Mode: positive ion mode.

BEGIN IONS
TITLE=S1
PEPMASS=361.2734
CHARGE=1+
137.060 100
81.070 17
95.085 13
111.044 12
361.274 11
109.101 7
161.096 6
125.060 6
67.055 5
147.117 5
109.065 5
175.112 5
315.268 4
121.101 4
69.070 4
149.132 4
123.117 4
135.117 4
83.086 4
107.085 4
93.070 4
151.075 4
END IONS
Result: The ion is C23H37O3+. Confidence 0.99. Elutes at 4.8 min.
Peak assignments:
- 67.055 C5H7+
- 69.070 C5H9+
- 81.070 C6H9+
- 95.085 C7H11+
- 109.065 C7H9O+
- 109.101 C8H13+
- 111.044 C6H7O2+
- 121.101 C9H13+
- 125.060 C7H9O2+
- 137.060 C8H9O2+
- 147.117 C11H15+
- 149.132 C11H17+
- 161.096 C11H13O+
- 175.112 C12H15O+
- 315.268 C22H35O+ (loss of CH2O2)
- 361.274 C23H37O3+ precursor

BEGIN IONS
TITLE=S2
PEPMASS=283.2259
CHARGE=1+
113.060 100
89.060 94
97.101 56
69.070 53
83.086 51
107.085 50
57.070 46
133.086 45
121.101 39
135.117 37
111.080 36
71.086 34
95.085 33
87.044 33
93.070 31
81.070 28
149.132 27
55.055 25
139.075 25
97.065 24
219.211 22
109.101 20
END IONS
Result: Level 3: related to the [M+H-H2O]+ ion of 16-hydroxypalmitic acid, O=C(O)CCCCCCCCCCCCCCCO, with +CO (+27.9949 Da). That gives C17H31O3+. The link is tentative. Elutes at 4.8 min.
Peak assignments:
- 55.055 C4H7+
- 57.070 C4H9+
- 69.070 C5H9+
- 71.086 C5H11+
- 81.070 C6H9+
- 83.086 C6H11+
- 93.070 C7H9+
- 95.085 C7H11+
- 97.065 C6H9O+
- 97.101 C7H13+
- 107.085 C8H11+
- 109.101 C8H13+
- 111.080 C7H11O+
- 113.060 C6H9O2+
- 121.101 C9H13+
- 135.117 C10H15+
- 139.075 C8H11O2+
- 149.132 C11H17+
- 219.211 C16H27+ (loss of CH2O2 + H2O)

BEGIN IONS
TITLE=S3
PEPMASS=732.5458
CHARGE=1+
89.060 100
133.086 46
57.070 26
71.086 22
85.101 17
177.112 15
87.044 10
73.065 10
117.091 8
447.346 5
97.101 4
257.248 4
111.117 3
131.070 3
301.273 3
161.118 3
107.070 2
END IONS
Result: Ion C36H78NO13+, likely [M+NH4]+ of C36H74O13; structure open. Likely class: Organooxygen compounds. Confidence 0.91. Elutes at 4.8 min.
Peak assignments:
- 57.070 C4H9+
- 71.086 C5H11+
- 73.065 C4H9O+
- 85.101 C6H13+
- 87.044 C4H7O2+
- 89.060 C4H9O2+
- 97.101 C7H13+
- 117.091 C6H13O2+
- 133.086 C6H13O3+
- 177.112 C8H17O4+
Structure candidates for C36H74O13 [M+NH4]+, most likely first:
- CCCCCCCCCCCCOCCOCCOCCOCCOCCOCCOCCOCCOCCOCCOCCOCCO, p=0.46
- not listed, p=0.54

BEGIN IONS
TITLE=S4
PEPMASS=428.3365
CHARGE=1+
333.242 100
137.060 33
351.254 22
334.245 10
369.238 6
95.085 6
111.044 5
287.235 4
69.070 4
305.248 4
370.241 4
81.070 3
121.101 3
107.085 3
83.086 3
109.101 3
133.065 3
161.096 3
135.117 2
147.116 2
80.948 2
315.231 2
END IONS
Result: Ion C24H46NO5+, likely [M+NH4]+ of C24H42O5; structure open. Confidence 0.96. Elutes at 4.9 min.
Peak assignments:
- 95.085 C7H11+
- 111.044 C6H7O2+
- 137.060 C8H9O2+
- 333.242 C21H33O3+ (loss of C3H13NO2)
- 351.254 C21H35O4+ (loss of C3H11NO)

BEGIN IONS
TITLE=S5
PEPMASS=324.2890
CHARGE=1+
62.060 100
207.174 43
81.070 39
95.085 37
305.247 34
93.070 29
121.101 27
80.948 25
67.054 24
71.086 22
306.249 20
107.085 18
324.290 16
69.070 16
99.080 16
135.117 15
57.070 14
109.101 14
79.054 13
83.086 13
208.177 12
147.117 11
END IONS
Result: N-acylethanolamine; NAE 18:2; C20H37NO2; [M+H]+. Elutes at 4.9 min.
Peak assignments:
- 57.070 C4H9+
- 62.060 C2H8NO+
- 67.054 C5H7+
- 69.070 C5H9+
- 71.086 C5H11+
- 79.054 C6H7+
- 81.070 C6H9+
- 83.086 C6H11+
- 93.070 C7H9+
- 95.085 C7H11+
- 99.080 C6H11O+
- 107.085 C8H11+
- 109.101 C8H13+
- 121.101 C9H13+
- 135.117 C10H15+
- 147.117 C11H15+
- 207.174 C14H23O+
- 324.290 C20H38NO2+ precursor

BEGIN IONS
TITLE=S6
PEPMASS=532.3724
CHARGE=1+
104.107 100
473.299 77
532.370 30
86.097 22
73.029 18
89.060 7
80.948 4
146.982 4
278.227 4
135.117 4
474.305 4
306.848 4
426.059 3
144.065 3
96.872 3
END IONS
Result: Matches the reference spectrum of LPC O-18:0: C26H56NO6P, ion [M+Na]+. Class: ether lysophosphatidylcholine. Elutes at 4.9 min.
Peak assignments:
- 86.097 C5H12N+
- 104.107 C5H14NO+
- 146.982 C2H5NaO4P+
- 473.299 C23H47NaO6P+ (loss of C3H9N)
- 532.370 C26H56NNaO6P+ precursor

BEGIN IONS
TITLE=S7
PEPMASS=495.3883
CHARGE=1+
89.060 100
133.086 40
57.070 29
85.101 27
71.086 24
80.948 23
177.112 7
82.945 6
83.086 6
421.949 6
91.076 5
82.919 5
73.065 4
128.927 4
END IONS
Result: Ion C26H55O8+, likely [M+H]+ of C26H54O8; structure open. Likely class: Organooxygen compounds. Confidence 0.97. Elutes at 4.9 min.
Peak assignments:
- 57.070 C4H9+
- 71.086 C5H11+
- 73.065 C4H9O+
- 83.086 C6H11+
- 85.101 C6H13+
- 89.060 C4H9O2+
- 91.076 C4H11O2+
- 133.086 C6H13O3+
- 177.112 C8H17O4+
Structure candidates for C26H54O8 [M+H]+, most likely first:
- Dodecylheptaglycol, CCCCCCCCCCCCOCCOCCOCCOCCOCCOCCOCCO, p=0.50
- not listed, p=0.50

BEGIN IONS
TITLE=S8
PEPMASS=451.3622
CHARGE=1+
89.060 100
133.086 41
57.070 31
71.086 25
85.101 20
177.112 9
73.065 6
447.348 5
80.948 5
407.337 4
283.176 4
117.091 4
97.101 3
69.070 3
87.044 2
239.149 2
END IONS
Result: The ion is C24H51O7+. Likely class: Organooxygen compounds. Confidence 1.00. Elutes at 4.9 min.
Peak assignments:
- 57.070 C4H9+
- 71.086 C5H11+
- 73.065 C4H9O+
- 85.101 C6H13+
- 407.337 C22H47O6+ (loss of C2H4O)

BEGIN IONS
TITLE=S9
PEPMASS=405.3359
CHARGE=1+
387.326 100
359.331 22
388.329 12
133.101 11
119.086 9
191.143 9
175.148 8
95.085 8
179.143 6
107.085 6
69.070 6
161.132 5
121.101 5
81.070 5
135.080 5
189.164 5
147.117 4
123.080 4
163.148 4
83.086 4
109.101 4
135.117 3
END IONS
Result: The ion is C26H45O3+. Confidence 0.99. Elutes at 5.0 min.
Peak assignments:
- 69.070 C5H9+
- 81.070 C6H9+
- 95.085 C7H11+
- 107.085 C8H11+
- 119.086 C9H11+
- 121.101 C9H13+
- 133.101 C10H13+
- 135.080 C9H11O+
- 147.117 C11H15+
- 161.132 C12H17+
- 175.148 C13H19+
- 179.143 C12H19O+
- 189.164 C14H21+
- 191.143 C13H19O+
- 359.331 C25H43O+ (loss of CH2O2)
- 387.326 C26H43O2+ (loss of H2O)

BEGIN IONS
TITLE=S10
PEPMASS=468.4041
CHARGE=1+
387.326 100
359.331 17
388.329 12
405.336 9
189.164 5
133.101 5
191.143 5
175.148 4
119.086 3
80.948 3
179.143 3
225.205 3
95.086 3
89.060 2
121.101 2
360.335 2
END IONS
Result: Ion C28H54NO4+, likely [M+NH4]+ of C28H50O4; structure open. Confidence 0.94. Elutes at 5.0 min.
Peak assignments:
- 133.101 C10H13+
- 189.164 C14H21+
- 191.143 C13H19O+
- 359.331 C25H43O+
- 387.326 C26H43O2+ (loss of C2H11NO2)
- 405.336 C26H45O3+ (loss of C2H9NO)

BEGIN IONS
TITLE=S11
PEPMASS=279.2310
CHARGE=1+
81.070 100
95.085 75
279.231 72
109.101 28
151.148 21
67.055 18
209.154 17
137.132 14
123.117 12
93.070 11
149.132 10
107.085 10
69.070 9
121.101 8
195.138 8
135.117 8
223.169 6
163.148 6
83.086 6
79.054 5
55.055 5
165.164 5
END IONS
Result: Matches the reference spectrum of FA 18:3: C18H30O2, ion [M+H]+. Class: fatty acid. Elutes at 5.2 min.
Peak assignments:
- 55.055 C4H7+
- 67.055 C5H7+
- 69.070 C5H9+
- 79.054 C6H7+
- 81.070 C6H9+
- 83.086 C6H11+
- 93.070 C7H9+
- 95.085 C7H11+
- 107.085 C8H11+
- 109.101 C8H13+
- 121.101 C9H13+
- 123.117 C9H15+
- 135.117 C10H15+
- 137.132 C10H17+
- 149.132 C11H17+
- 151.148 C11H19+
- 163.148 C12H19+
- 195.138 C12H19O2+ (loss of C6H12)
- 209.154 C13H21O2+ (loss of C5H10)
- 223.169 C14H23O2+ (loss of C4H8)
- 279.231 C18H31O2+ precursor

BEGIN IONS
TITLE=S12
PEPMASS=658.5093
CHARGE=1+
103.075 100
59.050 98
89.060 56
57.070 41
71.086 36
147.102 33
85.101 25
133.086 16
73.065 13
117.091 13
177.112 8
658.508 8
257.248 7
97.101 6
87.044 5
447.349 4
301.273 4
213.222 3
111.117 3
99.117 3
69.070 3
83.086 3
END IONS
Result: Ion C33H72NO11+, likely [M+NH4]+ of C33H68O11; structure open. Likely class: Organooxygen compounds. Confidence 1.00. Elutes at 5.2 min.
Peak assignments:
- 57.070 C4H9+
- 59.050 C3H7O+
- 71.086 C5H11+
- 73.065 C4H9O+
- 85.101 C6H13+
- 87.044 C4H7O2+
- 89.060 C4H9O2+
- 97.101 C7H13+
- 103.075 C5H11O2+
- 117.091 C6H13O2+
- 133.086 C6H13O3+
- 147.102 C7H15O3+
- 177.112 C8H17O4+
- 257.248 C16H33O2+
- 658.508 C33H72NO11+ precursor
Structure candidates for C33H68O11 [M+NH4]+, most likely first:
- CCCCCCCCCCCCOCCOCCOCCOCCOCCOCCOCCOCCOCCOCCOC, p=0.50
- CCCCCCCCCCCCOCCOCCCOCCOCCOCCOCCOCCOCCOCCOCCO, p=0.07
- CCCCCCCCCCCCOCCOCCOCCOCCOCCOCCOCCOCCOCCOCCCO, p=0.03
- not listed, p=0.40

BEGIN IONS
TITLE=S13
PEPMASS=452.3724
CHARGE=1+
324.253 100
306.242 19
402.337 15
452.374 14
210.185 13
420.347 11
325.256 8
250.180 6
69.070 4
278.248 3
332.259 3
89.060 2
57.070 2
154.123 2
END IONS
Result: The ion is C27H50NO4+. Confidence 0.94. Elutes at 5.2 min.
Peak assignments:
- 210.185 C13H24NO+
- 250.180 C15H24NO2+
- 306.242 C19H32NO2+
- 324.253 C19H34NO3+
- 402.337 C26H44NO2+ (loss of CH6O2)
- 420.347 C26H46NO3+ (loss of CH4O)
- 452.374 C27H50NO4+ precursor

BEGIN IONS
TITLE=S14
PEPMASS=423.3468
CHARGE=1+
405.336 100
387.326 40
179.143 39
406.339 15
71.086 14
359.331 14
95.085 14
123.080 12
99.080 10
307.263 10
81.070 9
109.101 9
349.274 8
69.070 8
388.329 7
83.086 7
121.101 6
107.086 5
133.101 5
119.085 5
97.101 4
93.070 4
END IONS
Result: The ion is C26H47O4+. Confidence 1.00. Elutes at 5.2 min.
Peak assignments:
- 69.070 C5H9+
- 71.086 C5H11+
- 81.070 C6H9+
- 83.086 C6H11+
- 93.070 C7H9+
- 95.085 C7H11+
- 97.101 C7H13+
- 99.080 C6H11O+
- 107.086 C8H11+
- 109.101 C8H13+
- 119.085 C9H11+
- 121.101 C9H13+
- 123.080 C8H11O+
- 133.101 C10H13+
- 179.143 C12H19O+
- 307.263 C20H35O2+
- 349.274 C22H37O3+ (loss of C4H10O)
- 359.331 C25H43O+ (loss of CH2O2 + H2O)
- 387.326 C26H43O2+ (loss of 2 H2O)
- 405.336 C26H45O3+ (loss of H2O)

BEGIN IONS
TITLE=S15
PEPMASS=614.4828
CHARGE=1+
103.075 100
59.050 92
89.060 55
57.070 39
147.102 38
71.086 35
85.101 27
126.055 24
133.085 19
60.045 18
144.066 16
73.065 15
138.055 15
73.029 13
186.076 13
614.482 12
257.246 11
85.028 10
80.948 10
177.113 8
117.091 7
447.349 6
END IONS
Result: The ion is C31H68NO10+. Likely class: Organooxygen compounds. Confidence 1.00. Elutes at 5.3 min.
Peak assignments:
- 57.070 C4H9+
- 59.050 C3H7O+
- 71.086 C5H11+
- 73.029 C3H5O2+
- 73.065 C4H9O+
- 85.028 C4H5O2+
- 85.101 C6H13+
- 89.060 C4H9O2+
- 103.075 C5H11O2+
- 117.091 C6H13O2+
- 133.085 C6H13O3+
- 147.102 C7H15O3+
- 186.076 C8H12NO4+
- 257.246 C16H33O2+
- 614.482 C31H68NO10+ precursor

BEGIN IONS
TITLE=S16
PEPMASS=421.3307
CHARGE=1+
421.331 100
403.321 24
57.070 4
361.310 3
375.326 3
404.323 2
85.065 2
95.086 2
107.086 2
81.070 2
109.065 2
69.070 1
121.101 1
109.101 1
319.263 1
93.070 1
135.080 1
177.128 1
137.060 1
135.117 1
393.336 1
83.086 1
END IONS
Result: The ion is C26H45O4+. Confidence 1.00. Elutes at 5.3 min.
Peak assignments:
- 57.070 C4H9+
- 69.070 C5H9+
- 81.070 C6H9+
- 83.086 C6H11+
- 85.065 C5H9O+
- 93.070 C7H9+
- 95.086 C7H11+
- 107.086 C8H11+
- 109.065 C7H9O+
- 109.101 C8H13+
- 121.101 C9H13+
- 135.080 C9H11O+
- 135.117 C10H15+
- 137.060 C8H9O2+
- 177.128 C12H17O+
- 319.263 C21H35O2+
- 361.310 C24H41O2+ (loss of C2H4O2)
- 375.326 C25H43O2+ (loss of CH2O2)
- 393.336 C25H45O3+ (loss of CO)
- 403.321 C26H43O3+ (loss of H2O)
- 421.331 C26H45O4+ precursor

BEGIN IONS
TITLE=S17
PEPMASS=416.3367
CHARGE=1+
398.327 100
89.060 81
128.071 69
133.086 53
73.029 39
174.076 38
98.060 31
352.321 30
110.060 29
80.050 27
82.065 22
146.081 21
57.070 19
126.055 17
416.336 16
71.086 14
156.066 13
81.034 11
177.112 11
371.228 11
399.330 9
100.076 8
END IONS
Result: The ion is C23H46NO5+. Confidence 0.98. Elutes at 5.3 min.
Peak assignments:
- 57.070 C4H9+
- 71.086 C5H11+
- 73.029 C3H5O2+
- 80.050 C5H6N+
- 81.034 C5H5O+
- 82.065 C5H8N+
- 98.060 C5H8NO+
- 100.076 C5H10NO+
- 110.060 C6H8NO+
- 126.055 C6H8NO2+
- 128.071 C6H10NO2+
- 146.081 C6H12NO3+
- 156.066 C7H10NO3+
- 174.076 C7H12NO4+
- 352.321 C22H42NO2+ (loss of CH2O2 + H2O)
- 398.327 C23H44NO4+ (loss of H2O)
- 416.336 C23H46NO5+ precursor

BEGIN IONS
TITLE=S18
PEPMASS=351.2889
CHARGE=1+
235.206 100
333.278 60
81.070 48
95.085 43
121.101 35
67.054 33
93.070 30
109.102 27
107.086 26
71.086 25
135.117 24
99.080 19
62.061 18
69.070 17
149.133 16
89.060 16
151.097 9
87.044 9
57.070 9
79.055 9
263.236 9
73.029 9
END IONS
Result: The ion is C22H39O3+. Confidence 1.00. Elutes at 5.3 min.
Peak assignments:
- 57.070 C4H9+
- 67.054 C5H7+
- 69.070 C5H9+
- 71.086 C5H11+
- 73.029 C3H5O2+
- 79.055 C6H7+
- 81.070 C6H9+
- 87.044 C4H7O2+
- 93.070 C7H9+
- 95.085 C7H11+
- 99.080 C6H11O+
- 107.086 C8H11+
- 109.102 C8H13+
- 121.101 C9H13+
- 135.117 C10H15+
- 149.133 C11H17+
- 235.206 C16H27O+
- 263.236 C18H31O+ (loss of C4H8O2)
- 333.278 C22H37O2+ (loss of H2O)

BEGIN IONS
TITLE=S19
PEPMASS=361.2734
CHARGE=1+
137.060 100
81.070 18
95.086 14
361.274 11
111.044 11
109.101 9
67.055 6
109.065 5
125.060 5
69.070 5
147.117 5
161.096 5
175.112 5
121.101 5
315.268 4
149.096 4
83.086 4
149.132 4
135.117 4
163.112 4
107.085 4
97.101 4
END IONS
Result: The ion is C23H37O3+. Confidence 0.99. Elutes at 5.3 min.
Peak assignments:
- 67.055 C5H7+
- 69.070 C5H9+
- 81.070 C6H9+
- 83.086 C6H11+
- 95.086 C7H11+
- 109.065 C7H9O+
- 109.101 C8H13+
- 111.044 C6H7O2+
- 121.101 C9H13+
- 125.060 C7H9O2+
- 137.060 C8H9O2+
- 147.117 C11H15+
- 149.096 C10H13O+
- 149.132 C11H17+
- 161.096 C11H13O+
- 175.112 C12H15O+
- 315.268 C22H35O+ (loss of CH2O2)
- 361.274 C23H37O3+ precursor

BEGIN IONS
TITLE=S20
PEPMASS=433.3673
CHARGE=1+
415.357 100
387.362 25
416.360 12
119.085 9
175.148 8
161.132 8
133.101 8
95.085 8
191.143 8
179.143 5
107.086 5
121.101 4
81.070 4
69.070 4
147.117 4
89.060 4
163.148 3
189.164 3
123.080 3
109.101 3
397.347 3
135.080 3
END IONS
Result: The ion is C28H49O3+. Confidence 0.98. Elutes at 5.4 min.
Peak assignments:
- 69.070 C5H9+
- 81.070 C6H9+
- 95.085 C7H11+
- 107.086 C8H11+
- 119.085 C9H11+
- 121.101 C9H13+
- 133.101 C10H13+
- 147.117 C11H15+
- 161.132 C12H17+
- 175.148 C13H19+
- 179.143 C12H19O+
- 191.143 C13H19O+
- 387.362 C27H47O+ (loss of CH2O2)
- 415.357 C28H47O2+ (loss of H2O)

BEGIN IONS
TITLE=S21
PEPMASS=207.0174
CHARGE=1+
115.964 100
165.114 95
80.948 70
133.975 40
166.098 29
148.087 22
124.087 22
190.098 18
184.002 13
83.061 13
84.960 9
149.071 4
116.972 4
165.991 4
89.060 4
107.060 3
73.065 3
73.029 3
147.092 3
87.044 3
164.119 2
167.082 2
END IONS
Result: Unknown. Elutes at 5.4 min.

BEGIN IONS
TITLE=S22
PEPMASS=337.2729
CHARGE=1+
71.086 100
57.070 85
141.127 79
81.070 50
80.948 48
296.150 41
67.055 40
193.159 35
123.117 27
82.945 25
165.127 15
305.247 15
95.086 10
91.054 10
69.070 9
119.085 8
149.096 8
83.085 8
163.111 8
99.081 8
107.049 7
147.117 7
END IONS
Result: The ion is C21H37O3+. Confidence 1.00. Elutes at 5.6 min.
Peak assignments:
- 57.070 C4H9+
- 67.055 C5H7+
- 69.070 C5H9+
- 71.086 C5H11+
- 81.070 C6H9+
- 83.085 C6H11+
- 91.054 C7H7+
- 95.086 C7H11+
- 99.081 C6H11O+
- 107.049 C7H7O+
- 119.085 C9H11+
- 123.117 C9H15+
- 141.127 C9H17O+
- 147.117 C11H15+
- 149.096 C10H13O+
- 163.111 C11H15O+
- 165.127 C11H17O+
- 193.159 C13H21O+
- 305.247 C20H33O2+ (loss of CH4O)

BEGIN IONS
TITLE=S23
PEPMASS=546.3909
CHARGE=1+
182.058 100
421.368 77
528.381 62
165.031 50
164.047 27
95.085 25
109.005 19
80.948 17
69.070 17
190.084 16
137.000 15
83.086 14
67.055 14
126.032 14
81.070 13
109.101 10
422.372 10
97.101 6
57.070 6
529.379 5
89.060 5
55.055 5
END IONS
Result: Ion C29H57NO6P+, likely [M+H]+ of C29H56NO6P; structure open. Confidence 0.77. Elutes at 5.6 min.
Peak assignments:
- 55.055 C4H7+
- 57.070 C4H9+
- 67.055 C5H7+
- 69.070 C5H9+
- 81.070 C6H9+
- 83.086 C6H11+
- 95.085 C7H11+
- 97.101 C7H13+
- 109.005 C2H6O3P+
- 109.101 C8H13+
- 126.032 C2H9NO3P+
- 137.000 C3H6O4P+
- 164.047 C5H11NO3P+
- 165.031 C5H10O4P+
- 182.058 C5H13NO4P+
- 421.368 C27H49O3+
- 528.381 C29H55NO5P+ (loss of H2O)

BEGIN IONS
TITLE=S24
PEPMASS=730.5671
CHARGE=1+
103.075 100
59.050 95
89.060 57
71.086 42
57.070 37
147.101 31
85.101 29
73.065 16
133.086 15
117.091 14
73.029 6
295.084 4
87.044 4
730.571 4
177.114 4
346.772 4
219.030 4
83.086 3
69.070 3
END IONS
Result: Ion C37H80NO12+, likely [M+NH4]+ of C37H76O12; structure open. Likely class: Organooxygen compounds. Confidence 0.91. Elutes at 5.7 min.
Peak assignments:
- 57.070 C4H9+
- 59.050 C3H7O+
- 71.086 C5H11+
- 73.029 C3H5O2+
- 73.065 C4H9O+
- 85.101 C6H13+
- 87.044 C4H7O2+
- 89.060 C4H9O2+
- 103.075 C5H11O2+
- 117.091 C6H13O2+
- 133.086 C6H13O3+
- 147.101 C7H15O3+
- 730.571 C37H80NO12+ precursor
Structure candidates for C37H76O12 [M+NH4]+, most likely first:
- CCCCCCCCCCCCCCOCCOCCOCCOCCOCCOCCOCCOCCOCCOCCOCCOC (in silico), p=0.19
- CCCCCCCCCCCCCCCOCCOCCOCCOCCOCCOCCOCCOCCOCCOCCOCCO, p=0.05
- not listed, p=0.76

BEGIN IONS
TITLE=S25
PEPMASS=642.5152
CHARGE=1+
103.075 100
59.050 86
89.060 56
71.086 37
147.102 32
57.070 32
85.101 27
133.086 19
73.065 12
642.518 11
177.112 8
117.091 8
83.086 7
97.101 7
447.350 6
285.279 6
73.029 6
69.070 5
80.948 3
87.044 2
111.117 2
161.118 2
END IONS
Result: Ion C33H72NO10+, likely [M+NH4]+ of C33H68O10; structure open. Likely class: Organooxygen compounds. Confidence 0.94. Elutes at 5.7 min.
Peak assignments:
- 57.070 C4H9+
- 59.050 C3H7O+
- 69.070 C5H9+
- 71.086 C5H11+
- 73.029 C3H5O2+
- 73.065 C4H9O+
- 83.086 C6H11+
- 85.101 C6H13+
- 89.060 C4H9O2+
- 97.101 C7H13+
- 103.075 C5H11O2+
- 117.091 C6H13O2+
- 133.086 C6H13O3+
- 147.102 C7H15O3+
- 177.112 C8H17O4+
- 285.279 C18H37O2+
- 642.518 C33H72NO10+ precursor
Structure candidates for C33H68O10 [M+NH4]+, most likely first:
- CCCCCCCCCCCCCCOCCOCCOCCOCCOCCOCCOCCOCCOCCOC (in silico), p=0.22
- not listed, p=0.78

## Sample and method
Source given for the study: environmental samples
Mass spectrometer: Q Exactive
Preparation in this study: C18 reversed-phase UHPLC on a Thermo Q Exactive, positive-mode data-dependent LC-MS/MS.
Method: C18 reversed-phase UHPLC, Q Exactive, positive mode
Study: EMP 500 Metabolomics
